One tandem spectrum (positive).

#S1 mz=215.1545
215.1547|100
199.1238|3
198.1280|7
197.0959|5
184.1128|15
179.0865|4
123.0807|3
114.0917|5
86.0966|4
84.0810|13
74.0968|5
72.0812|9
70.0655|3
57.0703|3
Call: Likely formula C14H18N2 ([M+H]+, ion C14H19N2+). Confidence 0.77. tR 172 s.
Annotated peaks: 57.0703: C4H9+; 70.0655: C4H8N+; 72.0812: C4H10N+; 74.0968: C4H12N+; 84.0810: C5H10N+; 86.0966: C5H12N+; 184.1128: C13H14N+; 198.1280: C14H16N+; 199.1238: C13H15N2+; 215.1547: C14H19N2+ (precursor)

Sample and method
Source: Homo sapiens
MS platform: Q Exactive
Study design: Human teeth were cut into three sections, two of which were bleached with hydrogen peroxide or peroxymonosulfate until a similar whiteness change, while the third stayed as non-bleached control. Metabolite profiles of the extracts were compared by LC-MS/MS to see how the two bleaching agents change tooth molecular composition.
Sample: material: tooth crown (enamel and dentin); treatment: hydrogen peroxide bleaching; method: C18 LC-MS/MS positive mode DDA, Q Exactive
Dataset: phase 3 300 human teeth samples
MassIVE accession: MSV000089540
